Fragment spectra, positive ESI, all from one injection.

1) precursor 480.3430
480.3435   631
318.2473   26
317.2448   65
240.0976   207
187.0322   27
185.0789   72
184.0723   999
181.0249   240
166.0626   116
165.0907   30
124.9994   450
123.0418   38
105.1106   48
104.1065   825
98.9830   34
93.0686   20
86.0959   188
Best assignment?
C24H51NO6P+; most likely C24H50NO6P as [M+H]+. No structure assigned. Class: Glycerophospholipids. It comes off at 6.9 min.
Fragment ions: 480.3435 C24H51NO6P+ (precursor) | 317.2448 C21H33O2+ | 240.0976 C8H19NO5P+ | 184.0723 C5H15NO4P+ | 181.0249 C5H10O5P+ | 166.0626 C5H13NO3P+ | 124.9994 C2H6O4P+ | 104.1065 C5H14NO+ | 86.0959 C5H12N+

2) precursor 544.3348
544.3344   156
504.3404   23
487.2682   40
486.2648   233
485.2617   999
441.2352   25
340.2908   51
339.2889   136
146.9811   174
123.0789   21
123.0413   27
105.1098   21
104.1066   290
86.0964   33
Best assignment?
Level 3: C26H52NO7P | [M+Na]+ | LPC 18:1 or isomer. Compound class: lysophosphatidylcholine. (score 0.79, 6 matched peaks). It comes off at 6.8 min.
Fragment ions: 544.3344 C26H52NNaO7P+ (precursor) | 485.2617 C23H43NaO7P+ | 441.2352 C21H39NaO6P+ | 146.9811 C2H5NaO4P+ | 104.1066 C5H14NO+ | 86.0964 C5H12N+

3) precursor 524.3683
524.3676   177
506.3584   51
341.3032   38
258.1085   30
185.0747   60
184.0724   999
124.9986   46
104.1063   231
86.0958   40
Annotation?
[M+H]+ of LPC 18:0, C26H54NO7P (rule-based lipid annotation). It comes off at 7.3 min.
Fragment ions: 524.3676 C26H55NO7P+ (precursor) | 506.3584 C26H53NO6P+ | 184.0724 C5H15NO4P+ | 124.9986 C2H6O4P+ | 104.1063 C5H14NO+

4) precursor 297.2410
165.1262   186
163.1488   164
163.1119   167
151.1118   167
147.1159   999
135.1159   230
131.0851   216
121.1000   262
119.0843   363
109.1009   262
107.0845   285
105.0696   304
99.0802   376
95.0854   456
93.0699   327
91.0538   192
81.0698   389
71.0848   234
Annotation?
Composition C18H33O3+; not identified further. It comes off at 7.0 min.
Fragment ions: 165.1262 C11H17O+ | 163.1488 C12H19+ | 163.1119 C11H15O+ | 151.1118 C10H15O+ | 147.1159 C11H15+ | 135.1159 C10H15+ | 131.0851 C10H11+ | 121.1000 C9H13+ | 119.0843 C9H11+ | 109.1009 C8H13+ | 107.0845 C8H11+ | 105.0696 C8H9+ | 99.0802 C6H11O+ | 95.0854 C7H11+ | 93.0699 C7H9+ | 91.0538 C7H7+ | 81.0698 C6H9+ | 71.0848 C5H11+

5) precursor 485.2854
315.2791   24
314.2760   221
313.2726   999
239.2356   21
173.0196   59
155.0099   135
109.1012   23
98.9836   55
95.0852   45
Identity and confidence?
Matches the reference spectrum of LPG 16:0: C22H45O9P, ion [M+H]+. Compound class: lysophosphatidylglycerol. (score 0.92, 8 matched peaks). It comes off at 6.7 min.
Fragment ions: 313.2726 C19H37O3+ | 239.2356 C16H31O+ | 173.0196 C3H10O6P+ | 155.0099 C3H8O5P+ | 109.1012 C8H13+

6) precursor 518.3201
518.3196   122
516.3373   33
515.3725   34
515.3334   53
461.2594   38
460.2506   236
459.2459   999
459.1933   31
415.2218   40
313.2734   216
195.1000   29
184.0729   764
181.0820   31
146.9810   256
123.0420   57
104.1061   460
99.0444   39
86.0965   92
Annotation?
[M+Na]+ of C24H50NO7P. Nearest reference: LPC 16:0; the fit is partial. Compound class: lysophosphatidylcholine. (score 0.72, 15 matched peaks). It comes off at 6.7 min.
Fragment ions: 518.3196 C24H50NNaO7P+ (precursor) | 459.2459 C21H41NaO7P+ | 415.2218 C19H37NaO6P+ | 313.2734 C19H37O3+ | 146.9810 C2H5NaO4P+ | 104.1061 C5H14NO+ | 86.0965 C5H12N+

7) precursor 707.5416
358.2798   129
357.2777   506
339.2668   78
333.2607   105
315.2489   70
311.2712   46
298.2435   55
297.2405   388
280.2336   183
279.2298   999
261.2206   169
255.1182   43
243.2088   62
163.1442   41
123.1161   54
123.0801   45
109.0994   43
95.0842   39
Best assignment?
No confident match or formula. It comes off at 7.6 min.

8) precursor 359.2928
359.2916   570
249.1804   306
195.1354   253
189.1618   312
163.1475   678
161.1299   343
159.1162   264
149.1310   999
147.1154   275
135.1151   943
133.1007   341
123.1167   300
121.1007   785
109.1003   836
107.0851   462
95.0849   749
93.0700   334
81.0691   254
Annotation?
Composition C24H39O2+; not identified further. Class: Steroids and steroid derivatives. It comes off at 7.0 min.
Fragment ions: 359.2916 C24H39O2+ (precursor) | 189.1618 C14H21+ | 163.1475 C12H19+ | 159.1162 C12H15+ | 149.1310 C11H17+ | 147.1154 C11H15+ | 135.1151 C10H15+ | 133.1007 C10H13+ | 123.1167 C9H15+ | 121.1007 C9H13+ | 109.1003 C8H13+ | 107.0851 C8H11+ | 95.0849 C7H11+ | 93.0700 C7H9+ | 81.0691 C6H9+

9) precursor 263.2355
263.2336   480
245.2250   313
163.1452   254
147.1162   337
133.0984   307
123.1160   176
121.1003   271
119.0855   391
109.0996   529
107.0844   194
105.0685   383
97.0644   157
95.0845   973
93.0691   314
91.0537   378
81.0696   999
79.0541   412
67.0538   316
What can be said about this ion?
Composition C18H31O+; not identified further. Class: Fatty Acyls. It comes off at 7.6 min.
Fragment ions: 263.2336 C18H31O+ (precursor) | 245.2250 C18H29+ | 147.1162 C11H15+ | 123.1160 C9H15+ | 121.1003 C9H13+ | 119.0855 C9H11+ | 109.0996 C8H13+ | 107.0844 C8H11+ | 105.0685 C8H9+ | 97.0644 C6H9O+ | 95.0845 C7H11+ | 93.0691 C7H9+ | 91.0537 C7H7+ | 81.0696 C6H9+ | 79.0541 C6H7+ | 67.0538 C5H7+

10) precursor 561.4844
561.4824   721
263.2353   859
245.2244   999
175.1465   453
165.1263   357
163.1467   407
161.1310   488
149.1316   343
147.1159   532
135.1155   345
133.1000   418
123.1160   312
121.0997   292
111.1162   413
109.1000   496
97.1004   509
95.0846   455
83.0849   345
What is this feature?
Composition C36H65O4+; not identified further. Class: Fatty Acyls. It comes off at 8.0 min.
Fragment ions: 561.4824 C36H65O4+ (precursor) | 263.2353 C18H31O+ | 245.2244 C18H29+ | 175.1465 C13H19+ | 165.1263 C11H17O+ | 163.1467 C12H19+ | 161.1310 C12H17+ | 149.1316 C11H17+ | 147.1159 C11H15+ | 135.1155 C10H15+ | 133.1000 C10H13+ | 123.1160 C9H15+ | 121.0997 C9H13+ | 111.1162 C8H15+ | 109.1000 C8H13+ | 97.1004 C7H13+ | 95.0846 C7H11+ | 83.0849 C6H11+

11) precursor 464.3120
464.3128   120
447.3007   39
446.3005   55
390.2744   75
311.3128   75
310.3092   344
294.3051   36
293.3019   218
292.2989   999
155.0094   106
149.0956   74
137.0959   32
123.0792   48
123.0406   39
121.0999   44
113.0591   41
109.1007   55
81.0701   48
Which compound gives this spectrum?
C23H47NO6P+; most likely C23H46NO6P as [M+H]+. No structure assigned. Class: Glycerophospholipids. It comes off at 6.9 min.
Fragment ions: 464.3128 C23H47NO6P+ (precursor) | 446.3005 C23H45NO5P+ | 390.2744 C20H41NO4P+ | 310.3092 C20H40NO+ | 292.2989 C20H38N+ | 155.0094 C3H8O5P+ | 149.0956 C10H13O+ | 123.0792 C8H11O+ | 121.0999 C9H13+ | 113.0591 C6H9O2+ | 109.1007 C8H13+ | 81.0701 C6H9+
Candidates for C23H46NO6P [M+H]+, with the chance of each: CCCCCC=CCC=CCCCCCCCCNCCOP(=O)(O)OCC(O)CO (in silico), p=14% | none of these, p=86%

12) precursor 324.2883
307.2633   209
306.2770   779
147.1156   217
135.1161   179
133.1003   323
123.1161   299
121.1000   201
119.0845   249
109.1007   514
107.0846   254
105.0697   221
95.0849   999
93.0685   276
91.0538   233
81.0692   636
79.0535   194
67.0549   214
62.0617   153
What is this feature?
Composition C20H38NO2+; not identified further. It comes off at 7.2 min.
Fragment ions: 307.2633 C20H35O2+ | 306.2770 C20H36NO+ | 147.1156 C11H15+ | 135.1161 C10H15+ | 133.1003 C10H13+ | 123.1161 C9H15+ | 121.1000 C9H13+ | 119.0845 C9H11+ | 109.1007 C8H13+ | 107.0846 C8H11+ | 105.0697 C8H9+ | 95.0849 C7H11+ | 93.0685 C7H9+ | 91.0538 C7H7+ | 81.0692 C6H9+ | 79.0535 C6H7+ | 67.0549 C5H7+

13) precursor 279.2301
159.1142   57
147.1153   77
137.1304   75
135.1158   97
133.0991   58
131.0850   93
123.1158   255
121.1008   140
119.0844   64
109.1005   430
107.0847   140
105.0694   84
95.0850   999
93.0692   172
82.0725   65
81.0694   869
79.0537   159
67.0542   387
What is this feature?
[M+H]+ of FA 18:3, C18H30O2; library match, given at the level the spectrum supports. It comes off at 7.7 min.
Fragment ions: 147.1153 C11H15+ | 135.1158 C10H15+ | 131.0850 C10H11+ | 123.1158 C9H15+ | 121.1008 C9H13+ | 119.0844 C9H11+ | 109.1005 C8H13+ | 107.0847 C8H11+ | 105.0694 C8H9+ | 95.0850 C7H11+ | 93.0692 C7H9+ | 81.0694 C6H9+ | 79.0537 C6H7+ | 67.0542 C5H7+

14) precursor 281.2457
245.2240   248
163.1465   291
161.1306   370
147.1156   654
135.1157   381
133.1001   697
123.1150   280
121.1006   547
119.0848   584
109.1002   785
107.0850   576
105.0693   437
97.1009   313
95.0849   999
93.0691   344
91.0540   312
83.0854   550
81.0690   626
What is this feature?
Composition C18H33O2+; not identified further. It comes off at 8.0 min.
Fragment ions: 245.2240 C18H29+ | 163.1465 C12H19+ | 147.1156 C11H15+ | 135.1157 C10H15+ | 133.1001 C10H13+ | 121.1006 C9H13+ | 119.0848 C9H11+ | 109.1002 C8H13+ | 107.0850 C8H11+ | 105.0693 C8H9+ | 97.1009 C7H13+ | 95.0849 C7H11+ | 93.0691 C7H9+ | 91.0540 C7H7+ | 83.0854 C6H11+ | 81.0690 C6H9+

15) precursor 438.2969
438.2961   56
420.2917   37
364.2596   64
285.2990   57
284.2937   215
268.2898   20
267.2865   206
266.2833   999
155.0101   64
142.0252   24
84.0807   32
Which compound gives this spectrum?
C21H44NO6P, [M+H]+: LPE O-16:1 or an isomer (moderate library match). Belongs to ether lysophosphatidylethanolamine. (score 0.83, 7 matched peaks). It comes off at 6.7 min.
Fragment ions: 438.2961 C21H45NO6P+ (precursor) | 364.2596 C18H39NO4P+ | 284.2937 C18H38NO+ | 266.2833 C18H36N+ | 155.0101 C3H8O5P+ | 142.0252 C2H9NO4P+ | 84.0807 C5H10N+

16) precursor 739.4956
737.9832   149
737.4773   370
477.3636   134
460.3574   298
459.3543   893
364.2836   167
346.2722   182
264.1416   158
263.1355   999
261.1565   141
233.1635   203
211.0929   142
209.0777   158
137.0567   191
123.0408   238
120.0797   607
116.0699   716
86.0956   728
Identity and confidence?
C42H67N4O7+; most likely C42H66N4O7 as [M+H]+. No structure assigned. Class: Carboxylic acids and derivatives. It comes off at 7.8 min.
Fragment ions: 364.2836 C22H38NO3+ | 263.1355 C9H19N4O5+ | 233.1635 C14H21N2O+ | 211.0929 C6H15N2O6+ | 209.0777 C6H13N2O6+ | 137.0567 C3H9N2O4+ | 123.0408 C2H7N2O4+ | 120.0797 C8H10N+ | 116.0699 C5H10NO2+ | 86.0956 C5H12N+

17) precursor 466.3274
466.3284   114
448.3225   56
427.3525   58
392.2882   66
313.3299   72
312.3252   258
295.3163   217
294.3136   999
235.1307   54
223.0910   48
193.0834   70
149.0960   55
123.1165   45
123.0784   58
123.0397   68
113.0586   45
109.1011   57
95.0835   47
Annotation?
C23H49NO6P+; most likely C23H48NO6P as [M+H]+. No structure assigned. Class: Glycerophospholipids. It comes off at 7.3 min.
Fragment ions: 466.3284 C23H49NO6P+ (precursor) | 392.2882 C20H43NO4P+ | 312.3252 C20H42NO+ | 294.3136 C20H40N+ | 235.1307 C14H19O3+ | 149.0960 C10H13O+ | 123.1165 C9H15+ | 113.0586 C6H9O2+ | 109.1011 C8H13+
Candidates for C23H48NO6P [M+H]+, with the chance of each: CCCCCCCCC=CCCCCCCCCNCCOP(=O)(O)OCC(O)CO (in silico), p=9% | none of these, p=91%

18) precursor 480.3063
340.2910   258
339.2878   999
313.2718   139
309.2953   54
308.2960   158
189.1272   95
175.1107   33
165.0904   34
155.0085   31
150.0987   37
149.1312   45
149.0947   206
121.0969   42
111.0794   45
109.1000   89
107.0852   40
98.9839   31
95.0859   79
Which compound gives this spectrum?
LPE 18:1, C23H46NO7P, [M+H]+; lysophosphatidylethanolamine by its class-specific fragments. It comes off at 6.7 min.
Fragment ions: 339.2878 C21H39O3+ | 313.2718 C19H37O3+ | 308.2960 C20H38NO+ | 189.1272 C13H17O+ | 149.1312 C11H17+ | 149.0947 C10H13O+ | 111.0794 C7H11O+ | 109.1000 C8H13+ | 107.0852 C8H11+ | 95.0859 C7H11+

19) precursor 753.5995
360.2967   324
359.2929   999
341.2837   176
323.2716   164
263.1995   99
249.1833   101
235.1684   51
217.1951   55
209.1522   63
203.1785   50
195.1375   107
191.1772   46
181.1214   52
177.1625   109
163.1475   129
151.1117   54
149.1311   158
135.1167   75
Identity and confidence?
Composition C48H81O6+; not identified further. It comes off at 7.0 min.
Fragment ions: 359.2929 C24H39O2+ | 341.2837 C24H37O+ | 323.2716 C24H35+ | 263.1995 C17H27O2+ | 249.1833 C16H25O2+ | 235.1684 C15H23O2+ | 217.1951 C16H25+ | 209.1522 C13H21O2+ | 203.1785 C15H23+ | 195.1375 C12H19O2+ | 191.1772 C14H23+ | 181.1214 C11H17O2+ | 177.1625 C13H21+ | 163.1475 C12H19+ | 151.1117 C10H15O+ | 149.1311 C11H17+ | 135.1167 C10H15+

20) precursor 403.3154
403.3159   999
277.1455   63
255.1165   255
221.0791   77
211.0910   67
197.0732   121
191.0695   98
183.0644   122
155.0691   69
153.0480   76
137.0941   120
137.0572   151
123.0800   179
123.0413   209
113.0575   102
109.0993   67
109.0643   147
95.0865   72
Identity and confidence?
Not annotated. It comes off at 8.1 min.

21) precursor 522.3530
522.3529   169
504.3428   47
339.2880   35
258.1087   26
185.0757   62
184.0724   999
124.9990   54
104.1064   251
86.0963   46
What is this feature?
[M+H]+ of LPC 18:1, C26H52NO7P (rule-based lipid annotation). It comes off at 6.8 min.
Fragment ions: 522.3529 C26H53NO7P+ (precursor) | 504.3428 C26H51NO6P+ | 184.0724 C5H15NO4P+ | 124.9990 C2H6O4P+ | 104.1064 C5H14NO+ | 86.0963 C5H12N+

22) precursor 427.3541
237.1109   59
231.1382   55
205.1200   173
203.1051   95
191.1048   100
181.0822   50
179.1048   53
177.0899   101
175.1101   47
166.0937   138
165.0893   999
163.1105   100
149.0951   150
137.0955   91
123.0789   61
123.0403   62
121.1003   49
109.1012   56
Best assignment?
Composition C29H47O2+; not identified further. Class: Prenol lipids. It comes off at 8.2 min.
Fragment ions: 231.1382 C15H19O2+ | 205.1200 C13H17O2+ | 203.1051 C13H15O2+ | 191.1048 C12H15O2+ | 179.1048 C11H15O2+ | 177.0899 C11H13O2+ | 175.1101 C12H15O+ | 165.0893 C10H13O2+ | 163.1105 C11H15O+ | 149.0951 C10H13O+ | 137.0955 C9H13O+ | 123.0789 C8H11O+ | 121.1003 C9H13+ | 109.1012 C8H13+
Candidates for C29H46O2 [M+H]+, with the chance of each: CC(C)=CCCC(C)=CCCC(C)CCCC1(C)CCc2c(C)c(O)c(C)c(C)c2O1, p=48% | none of these, p=52%

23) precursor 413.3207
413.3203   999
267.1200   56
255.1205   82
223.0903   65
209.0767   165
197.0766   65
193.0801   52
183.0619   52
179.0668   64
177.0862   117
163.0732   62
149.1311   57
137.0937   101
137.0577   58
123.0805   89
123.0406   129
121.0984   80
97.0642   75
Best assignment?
Unknown. It comes off at 8.1 min.

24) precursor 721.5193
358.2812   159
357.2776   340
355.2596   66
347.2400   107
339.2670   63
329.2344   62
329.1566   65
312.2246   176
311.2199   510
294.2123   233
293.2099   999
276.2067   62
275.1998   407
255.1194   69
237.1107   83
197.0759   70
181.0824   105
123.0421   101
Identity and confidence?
Not annotated. It comes off at 7.4 min.

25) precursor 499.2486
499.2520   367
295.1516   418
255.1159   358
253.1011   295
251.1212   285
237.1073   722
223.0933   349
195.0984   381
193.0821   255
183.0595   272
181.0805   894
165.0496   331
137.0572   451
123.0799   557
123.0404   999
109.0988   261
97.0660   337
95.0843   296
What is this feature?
Not annotated. It comes off at 8.0 min.

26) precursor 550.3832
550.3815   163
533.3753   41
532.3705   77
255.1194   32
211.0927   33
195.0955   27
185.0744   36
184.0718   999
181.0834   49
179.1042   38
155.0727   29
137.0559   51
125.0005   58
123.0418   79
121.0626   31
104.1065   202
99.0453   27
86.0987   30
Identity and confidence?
Level 3: LPC 20:1 | C28H56NO7P | [M+H]+. It comes off at 7.4 min.
Fragment ions: 550.3815 C28H57NO7P+ (precursor) | 532.3705 C28H55NO6P+ | 184.0718 C5H15NO4P+ | 125.0005 C2H6O4P+ | 104.1065 C5H14NO+

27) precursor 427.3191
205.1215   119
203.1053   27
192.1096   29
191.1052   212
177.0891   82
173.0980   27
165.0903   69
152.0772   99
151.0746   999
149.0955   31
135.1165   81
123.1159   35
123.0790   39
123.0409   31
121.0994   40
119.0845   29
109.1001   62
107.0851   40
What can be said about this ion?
Ion formula probably C28H43O3+. It comes off at 7.2 min.
Fragment ions: 205.1215 C13H17O2+ | 191.1052 C12H15O2+ | 177.0891 C11H13O2+ | 165.0903 C10H13O2+ | 151.0746 C9H11O2+ | 135.1165 C10H15+ | 109.1001 C8H13+
Candidates for C28H42O3 [M+H]+, with the chance of each: 13'-Hydroxy-gamma-tocotrienol, CC(=CCCC(C)=CCCC(C)=CCCC1(C)CCc2cc(O)c(C)c(C)c2O1)CO, p=29% | none of these, p=71%

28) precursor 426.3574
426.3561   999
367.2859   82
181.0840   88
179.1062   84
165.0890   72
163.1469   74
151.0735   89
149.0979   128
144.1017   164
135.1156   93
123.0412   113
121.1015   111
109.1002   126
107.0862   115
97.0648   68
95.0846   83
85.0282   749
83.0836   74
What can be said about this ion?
Fragments are those of a acylcarnitine. Mass fits CAR 18:1, C25H47NO4, as [M+H]+. It comes off at 6.9 min.
Fragment ions: 426.3561 C25H48NO4+ (precursor) | 367.2859 C22H39O4+ | 181.0840 C10H13O3+ | 179.1062 C11H15O2+ | 163.1469 C12H19+ | 151.0735 C9H11O2+ | 144.1017 C7H14NO2+ | 135.1156 C10H15+ | 121.1015 C9H13+ | 109.1002 C8H13+ | 107.0862 C8H11+ | 97.0648 C6H9O+ | 95.0846 C7H11+ | 85.0282 C4H5O2+

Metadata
Sample origin: Mus musculus
MS platform: maXis
Preparation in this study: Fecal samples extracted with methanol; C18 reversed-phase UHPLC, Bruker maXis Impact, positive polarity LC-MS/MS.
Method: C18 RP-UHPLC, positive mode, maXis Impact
Material: feces
Extract: methanol
Project: SEED Mouse Fecal
